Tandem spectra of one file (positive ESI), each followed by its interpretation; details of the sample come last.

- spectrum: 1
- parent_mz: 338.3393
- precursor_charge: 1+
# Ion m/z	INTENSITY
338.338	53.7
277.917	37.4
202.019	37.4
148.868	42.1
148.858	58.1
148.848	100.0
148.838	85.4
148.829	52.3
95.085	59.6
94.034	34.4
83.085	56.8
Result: Unknown. Eluted at 0.4 min. Energy setting: 27.

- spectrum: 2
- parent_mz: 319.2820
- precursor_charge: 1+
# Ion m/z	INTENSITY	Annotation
299.122	9.0
148.106	8.5
141.007	8.6
103.075	100.0	C5H11O2+
97.101	12.2	C7H13+
85.101	59.2	C6H13+
83.085	28.8	C6H11+
Result: C18H39O4+; most likely C18H38O4 as [M+H]+. No structure assigned. Likely class: Organooxygen compounds. Estimated probability 0.95. Eluted at 0.1 min. Energy setting: 27.
Ranked candidates for C18H38O4 [M+H]+: 1-[2-[2-(2-methoxyethoxy)ethoxy]ethoxy]undecane, CCCCCCCCCCCOCCOCCOCCOC, p=0.11 | other, p=0.89

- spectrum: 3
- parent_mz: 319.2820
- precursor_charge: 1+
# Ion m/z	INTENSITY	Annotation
302.167	10.4
192.813	8.8
122.119	7.9
103.075	100.0	C5H11O2+
97.101	11.1	C7H13+
85.101	59.7	C6H13+
83.946	8.0
83.085	16.8	C6H11+
81.953	6.7
Result: C18H39O4+; most likely C18H38O4 as [M+H]+. No structure assigned. Estimated probability 0.94. Eluted at 0.3 min. Energy setting: 27.
Ranked candidates for C18H38O4 [M+H]+: 1-[2-[2-(2-methoxyethoxy)ethoxy]ethoxy]undecane, CCCCCCCCCCCOCCOCCOCCOC, p=0.11 | other, p=0.89

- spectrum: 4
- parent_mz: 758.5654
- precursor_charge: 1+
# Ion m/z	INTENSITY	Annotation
687.064	7.3
584.064	5.5
247.847	5.8
232.189	5.2	C12H26NO3+
184.072	100.0	C5H15NO4P+
121.050	5.3	C4H9O4+
Result: Lipid: PC 34:2 (C42H80NO8P, [M+H]+). Eluted at 0.3 min. Energy setting: 27.

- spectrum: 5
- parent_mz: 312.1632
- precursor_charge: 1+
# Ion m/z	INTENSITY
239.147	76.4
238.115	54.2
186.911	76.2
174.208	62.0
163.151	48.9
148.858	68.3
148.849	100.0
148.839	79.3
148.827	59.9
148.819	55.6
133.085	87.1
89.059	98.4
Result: No annotation. Eluted at 0.3 min. Energy setting: 27.

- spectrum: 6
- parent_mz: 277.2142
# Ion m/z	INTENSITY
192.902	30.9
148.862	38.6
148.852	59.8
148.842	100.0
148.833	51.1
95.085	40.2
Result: Unassigned. Eluted at 0.3 min. Energy setting: 27.

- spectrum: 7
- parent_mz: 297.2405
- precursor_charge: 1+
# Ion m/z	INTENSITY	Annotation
297.239	45.4	C18H33O3+ precursor
279.232	51.8	C18H31O2+ loss of H2O
236.286	27.8
183.136	28.1	C11H19O2+
135.116	43.7	C10H15+
132.052	29.4
121.101	44.5	C9H13+
119.085	28.1	C9H11+
109.101	77.0	C8H13+
107.085	35.8	C8H11+
103.039	26.4	C4H7O3+
97.101	31.5	C7H13+
97.065	28.3	C6H9O+
95.085	83.0	C7H11+
93.070	32.1	C7H9+
81.070	100.0	C6H9+
Result: The ion is C18H33O3+. Likely class: Fatty Acyls. Estimated probability 0.99. Eluted at 0.3 min. Energy setting: 27.

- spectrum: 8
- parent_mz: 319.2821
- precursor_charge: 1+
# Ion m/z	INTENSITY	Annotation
277.186	7.0
242.140	8.4
204.792	7.2
161.024	8.9
103.075	100.0	C5H11O2+
97.101	15.9	C7H13+
85.101	61.5	C6H13+
83.085	26.1	C6H11+
Result: C18H39O4+; most likely C18H38O4 as [M+H]+. No structure assigned. Estimated probability 0.95. Eluted at 0.2 min. Energy setting: 27.
Ranked candidates for C18H38O4 [M+H]+: 1-[2-[2-(2-methoxyethoxy)ethoxy]ethoxy]undecane, CCCCCCCCCCCOCCOCCOCCOC, p=0.11 | other, p=0.89

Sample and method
Organism or sample type: Helicoverpa armigera
MS platform: Thermo Fusion Tribrid Orbitrap
Study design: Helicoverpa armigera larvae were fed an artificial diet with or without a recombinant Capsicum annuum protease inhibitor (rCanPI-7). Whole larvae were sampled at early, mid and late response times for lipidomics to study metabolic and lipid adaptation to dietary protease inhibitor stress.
Sample: material: whole larvae; medium: artificial diet; treatment: artificial diet (control); method: positive mode; time: mid response (12-24 h)
Title: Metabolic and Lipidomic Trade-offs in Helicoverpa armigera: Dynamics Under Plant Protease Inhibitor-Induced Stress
